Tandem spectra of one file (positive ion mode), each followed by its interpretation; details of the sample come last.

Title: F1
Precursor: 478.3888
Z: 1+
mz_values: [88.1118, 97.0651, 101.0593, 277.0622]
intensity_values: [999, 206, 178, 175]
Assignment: Ion formula C29H52NO4+; adduct and structure open. Class: Steroids and steroid derivatives. Retention time: 7.5 min. Energy setting: 30.
Peaks: 88.1118 C5H14N+ | 97.0651 C6H9O+ | 101.0593 C5H9O2+

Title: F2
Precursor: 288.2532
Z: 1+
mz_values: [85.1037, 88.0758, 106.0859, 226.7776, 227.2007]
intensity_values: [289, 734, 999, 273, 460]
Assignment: [M+H]+ of C16H33NO3: Lauryl diethanolamide, CCCCCCCCCCCC(=O)N(CCO)CCO, or an isomer much like it. Class: Fatty Acyls. Retention time: 7.6 min. Energy setting: 30.
Peaks: 88.0758 C4H10NO+ | 106.0859 C4H12NO2+ (loss of C12H22O) | 227.2007 C14H27O2+ (loss of C2H7NO)
Structure candidates for C16H33NO3 [M+H]+, most likely first: Lauryl diethanolamide, CCCCCCCCCCCC(=O)N(CCO)CCO, p=0.16 | other, p=0.84

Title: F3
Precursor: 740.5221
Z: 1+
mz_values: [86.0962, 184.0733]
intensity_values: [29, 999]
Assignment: Ion formula probably C41H75NO8P+. Retention time: 7.5 min. Energy setting: 30.
Peaks: 184.0733 C5H15NO4P+

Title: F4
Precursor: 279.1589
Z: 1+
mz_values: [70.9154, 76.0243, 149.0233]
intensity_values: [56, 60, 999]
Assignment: Ion formula C16H23O4+; adduct and structure open. Class: Benzene and substituted derivatives. Retention time: 7.6 min. Energy setting: 30.
Peaks: 149.0233 C8H5O3+ (loss of C8H18O)
Structure candidates for C16H22O4 [M+H]+, most likely first: Dibutyl phthalate, CCCCOC(=O)c1ccccc1C(=O)OCCCC, p=0.26 | Diisobutyl phthalate, CC(C)COC(=O)c1ccccc1C(=O)OCC(C)C, p=0.06 | Octyl hydrogen phthalate, CCCCCCCCOC(=O)c1ccccc1C(=O)O, p=0.05 | other, p=0.63

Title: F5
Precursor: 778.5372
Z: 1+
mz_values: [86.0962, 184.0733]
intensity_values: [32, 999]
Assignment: Likely formula C44H76NO8P ([M+H]+, ion C44H77NO8P+). Class: Glycerophospholipids. Retention time: 7.5 min. Energy setting: 30.
Peaks: 184.0733 C5H15NO4P+

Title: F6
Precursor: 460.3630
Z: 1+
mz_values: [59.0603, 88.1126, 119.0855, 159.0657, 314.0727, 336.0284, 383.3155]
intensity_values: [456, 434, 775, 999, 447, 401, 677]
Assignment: Ion formula C25H50NO6+; adduct and structure open. Retention time: 7.4 min. Energy setting: 30.
Peaks: 119.0855 C9H11+ | 159.0657 C7H11O4+ | 383.3155 C23H43O4+ (loss of C2H7NO2)

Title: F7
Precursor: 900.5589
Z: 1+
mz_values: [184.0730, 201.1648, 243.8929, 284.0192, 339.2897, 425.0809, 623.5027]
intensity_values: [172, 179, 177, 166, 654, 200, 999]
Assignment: phosphatidylinositol; PI 38:6; C47H79O13P; [M+NH4]+. Retention time: 7.5 min. Energy setting: 30.
Peaks: 339.2897 C21H39O3+ | 623.5027 C41H67O4+

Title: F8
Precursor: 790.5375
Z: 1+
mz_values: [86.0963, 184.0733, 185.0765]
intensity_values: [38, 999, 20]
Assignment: Ion formula probably C45H77NO8P+. Retention time: 7.5 min. Energy setting: 30.
Peaks: 184.0733 C5H15NO4P+

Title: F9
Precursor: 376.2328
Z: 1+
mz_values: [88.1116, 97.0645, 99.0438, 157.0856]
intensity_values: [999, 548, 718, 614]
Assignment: Ion formula C18H34NO7+; adduct and structure open. Retention time: 7.5 min. Energy setting: 30.
Peaks: 88.1116 C5H14N+ | 97.0645 C6H9O+ | 99.0438 C5H7O2+ | 157.0856 C8H13O3+

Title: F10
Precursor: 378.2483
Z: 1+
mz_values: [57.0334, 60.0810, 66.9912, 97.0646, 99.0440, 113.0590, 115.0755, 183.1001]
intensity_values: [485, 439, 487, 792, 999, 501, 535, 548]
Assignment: Ion formula C18H36NO7+; adduct and structure open. Retention time: 7.4 min. Energy setting: 30.
Peaks: 57.0334 C3H5O+ | 97.0646 C6H9O+ | 99.0440 C5H7O2+ | 113.0590 C6H9O2+ | 115.0755 C6H11O2+

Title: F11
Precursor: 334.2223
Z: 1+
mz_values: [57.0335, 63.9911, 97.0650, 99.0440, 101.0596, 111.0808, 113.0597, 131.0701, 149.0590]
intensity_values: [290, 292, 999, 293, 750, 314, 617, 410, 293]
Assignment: Ion formula C16H32NO6+; adduct and structure open. Retention time: 7.5 min. Energy setting: 30.
Peaks: 57.0335 C3H5O+ | 97.0650 C6H9O+ | 99.0440 C5H7O2+ | 101.0596 C5H9O2+ | 111.0808 C7H11O+ | 113.0597 C6H9O2+ | 131.0701 C6H11O3+ | 149.0590 C9H9O2+ (loss of C7H23NO4)

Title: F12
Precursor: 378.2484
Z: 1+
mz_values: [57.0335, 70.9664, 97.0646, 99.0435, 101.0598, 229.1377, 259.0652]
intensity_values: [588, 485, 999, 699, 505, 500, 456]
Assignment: Ion formula C18H36NO7+; adduct and structure open. Retention time: 7.6 min. Energy setting: 30.
Peaks: 57.0335 C3H5O+ | 97.0646 C6H9O+ | 99.0435 C5H7O2+ | 101.0598 C5H9O2+

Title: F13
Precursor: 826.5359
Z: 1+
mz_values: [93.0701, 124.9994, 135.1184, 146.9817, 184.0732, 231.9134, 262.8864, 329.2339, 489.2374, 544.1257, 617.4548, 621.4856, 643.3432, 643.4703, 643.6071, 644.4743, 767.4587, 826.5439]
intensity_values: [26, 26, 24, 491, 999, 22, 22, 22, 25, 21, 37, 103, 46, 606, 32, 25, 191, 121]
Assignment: Ion formula C46H78NNaO8P+; adduct and structure open. Class: Glycerophospholipids. Retention time: 7.5 min. Energy setting: 30.
Peaks: 146.9817 C2H5NaO4P+ | 767.4587 C43H69NaO8P+ (loss of C3H9N) | 826.5439 C46H78NNaO8P+ (precursor)

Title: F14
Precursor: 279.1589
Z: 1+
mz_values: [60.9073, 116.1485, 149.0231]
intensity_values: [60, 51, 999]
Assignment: Ion formula C16H23O4+; adduct and structure open. Class: Benzene and substituted derivatives. Retention time: 7.5 min. Energy setting: 30.
Peaks: 149.0231 C8H5O3+ (loss of C8H18O)
Structure candidates for C16H22O4 [M+H]+, most likely first: Dibutyl phthalate, CCCCOC(=O)c1ccccc1C(=O)OCCCC, p=0.26 | Diisobutyl phthalate, CC(C)COC(=O)c1ccccc1C(=O)OCC(C)C, p=0.07 | Octyl hydrogen phthalate, CCCCCCCCOC(=O)c1ccccc1C(=O)O, p=0.05 | other, p=0.62

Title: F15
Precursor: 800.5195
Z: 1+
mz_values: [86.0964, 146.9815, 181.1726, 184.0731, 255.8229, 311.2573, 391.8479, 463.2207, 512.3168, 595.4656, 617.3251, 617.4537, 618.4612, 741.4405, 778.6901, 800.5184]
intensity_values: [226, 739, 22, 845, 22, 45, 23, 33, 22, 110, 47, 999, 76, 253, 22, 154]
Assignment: Likely formula C44H76NO8P ([M+Na]+, ion C44H76NNaO8P+). Class: Glycerophospholipids. Retention time: 7.4 min. Energy setting: 30.
Peaks: 86.0964 C5H12N+ | 146.9815 C2H5NaO4P+ | 311.2573 C19H35O3+ | 618.4612 C35H66NNaO4P+ (loss of C9H10O4) | 800.5184 C44H76NNaO8P+ (precursor)

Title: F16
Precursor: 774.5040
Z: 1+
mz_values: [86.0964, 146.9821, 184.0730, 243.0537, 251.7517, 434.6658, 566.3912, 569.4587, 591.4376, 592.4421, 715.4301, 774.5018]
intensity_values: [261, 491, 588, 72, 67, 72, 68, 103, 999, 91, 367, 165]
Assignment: Likely formula C42H74NO8P ([M+Na]+, ion C42H74NNaO8P+). Class: Glycerophospholipids. Retention time: 7.5 min. Energy setting: 30.
Peaks: 86.0964 C5H12N+ | 146.9821 C2H5NaO4P+ | 569.4587 C40H59NO+• | 715.4301 C39H65NaO8P+ (loss of C3H9N) | 774.5018 C42H74NNaO8P+ (precursor)

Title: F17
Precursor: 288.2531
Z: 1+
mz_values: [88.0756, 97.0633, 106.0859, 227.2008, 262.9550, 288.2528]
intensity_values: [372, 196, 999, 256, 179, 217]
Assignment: [M+H]+ of C16H33NO3: Lauryl diethanolamide, CCCCCCCCCCCC(=O)N(CCO)CCO, or an isomer much like it. Class: Fatty Acyls. Retention time: 7.5 min. Energy setting: 30.
Peaks: 88.0756 C4H10NO+ | 106.0859 C4H12NO2+ (loss of C12H22O) | 227.2008 C14H27O2+ (loss of C2H7NO) | 288.2528 C16H34NO3+ (precursor)
Structure candidates for C16H33NO3 [M+H]+, most likely first: Lauryl diethanolamide, CCCCCCCCCCCC(=O)N(CCO)CCO, p=0.16 | other, p=0.84

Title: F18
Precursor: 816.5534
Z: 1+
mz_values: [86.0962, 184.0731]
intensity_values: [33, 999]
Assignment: Ion formula probably C47H79NO8P+. Retention time: 7.5 min. Energy setting: 30.
Peaks: 184.0731 C5H15NO4P+

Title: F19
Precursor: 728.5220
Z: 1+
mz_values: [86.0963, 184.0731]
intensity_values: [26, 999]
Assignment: [M+H]+ of PC 32:3, C40H74NO8P. Retention time: 7.5 min. Energy setting: 30.
Peaks: 184.0731 C5H15NO4P+

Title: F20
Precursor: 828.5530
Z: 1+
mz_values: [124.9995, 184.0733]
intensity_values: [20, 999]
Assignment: Likely formula C48H78NO8P ([M+H]+, ion C48H79NO8P+). Class: Glycerophospholipids. Retention time: 7.5 min. Energy setting: 30.
Peaks: 184.0733 C5H15NO4P+

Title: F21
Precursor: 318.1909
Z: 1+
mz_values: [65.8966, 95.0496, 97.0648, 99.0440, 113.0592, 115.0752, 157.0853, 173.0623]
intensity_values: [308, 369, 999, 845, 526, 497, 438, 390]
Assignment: Ion formula probably C15H28NO6+. Retention time: 7.5 min. Energy setting: 30.
Peaks: 95.0496 C6H7O+ | 97.0648 C6H9O+ | 99.0440 C5H7O2+ | 113.0592 C6H9O2+ | 115.0752 C6H11O2+ | 157.0853 C8H13O3+ (loss of C7H15NO3)

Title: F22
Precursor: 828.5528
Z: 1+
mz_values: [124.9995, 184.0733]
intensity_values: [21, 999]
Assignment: Likely formula C48H78NO8P ([M+H]+, ion C48H79NO8P+). Class: Glycerophospholipids. Retention time: 7.6 min. Energy setting: 30.
Peaks: 184.0733 C5H15NO4P+

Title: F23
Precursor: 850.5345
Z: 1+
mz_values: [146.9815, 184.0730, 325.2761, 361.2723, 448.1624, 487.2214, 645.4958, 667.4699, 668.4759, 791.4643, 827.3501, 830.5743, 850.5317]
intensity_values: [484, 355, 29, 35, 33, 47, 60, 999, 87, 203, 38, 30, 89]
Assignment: Likely formula C48H78NO8P ([M+Na]+, ion C48H78NNaO8P+). Class: Glycerophospholipids. Retention time: 7.5 min. Energy setting: 30.
Peaks: 146.9815 C2H5NaO4P+ | 487.2214 C25H37NaO6P+ | 645.4958 C38H71NaO4P+ | 850.5317 C48H78NNaO8P+ (precursor)

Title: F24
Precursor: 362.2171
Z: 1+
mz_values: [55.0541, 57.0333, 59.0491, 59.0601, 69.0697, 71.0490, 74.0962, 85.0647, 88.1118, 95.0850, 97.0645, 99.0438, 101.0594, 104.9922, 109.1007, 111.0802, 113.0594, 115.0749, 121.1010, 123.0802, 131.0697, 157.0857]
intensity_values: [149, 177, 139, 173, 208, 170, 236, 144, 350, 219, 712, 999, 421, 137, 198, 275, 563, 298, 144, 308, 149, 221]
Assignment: Ion formula C17H32NO7+; adduct and structure open. Retention time: 7.4 min. Energy setting: 30.
Peaks: 55.0541 C4H7+ | 57.0333 C3H5O+ | 59.0491 C3H7O+ | 69.0697 C5H9+ | 71.0490 C4H7O+ | 85.0647 C5H9O+ | 95.0850 C7H11+ | 97.0645 C6H9O+ | 99.0438 C5H7O2+ | 101.0594 C5H9O2+ | 109.1007 C8H13+ | 111.0802 C7H11O+ | 113.0594 C6H9O2+ | 115.0749 C6H11O2+ | 121.1010 C9H13+ | 123.0802 C8H11O+ | 131.0697 C6H11O3+ | 157.0857 C8H13O3+

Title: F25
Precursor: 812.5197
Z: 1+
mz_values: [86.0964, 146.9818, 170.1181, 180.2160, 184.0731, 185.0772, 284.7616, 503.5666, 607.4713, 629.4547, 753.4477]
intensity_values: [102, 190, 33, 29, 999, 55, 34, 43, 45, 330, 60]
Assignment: Ion formula C45H76NNaO8P+; adduct and structure open. Class: Glycerophospholipids. Retention time: 7.5 min. Energy setting: 30.
Peaks: 86.0964 C5H12N+ | 146.9818 C2H5NaO4P+ | 607.4713 C40H63O4+

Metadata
Sample origin: Caenorhabditis elegans
Instrument: Thermo Orbitrap ID-X Tribrid
Study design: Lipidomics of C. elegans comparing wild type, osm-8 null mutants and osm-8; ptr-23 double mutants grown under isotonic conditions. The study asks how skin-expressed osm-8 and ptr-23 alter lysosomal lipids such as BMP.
Material: whole worms (day 1 adults)
Genotype: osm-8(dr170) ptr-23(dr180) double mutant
Time: day 1 adult
Method: positive mode lipidomics, C18
Medium: NGM plates with OP50, 51 mM NaCl
Data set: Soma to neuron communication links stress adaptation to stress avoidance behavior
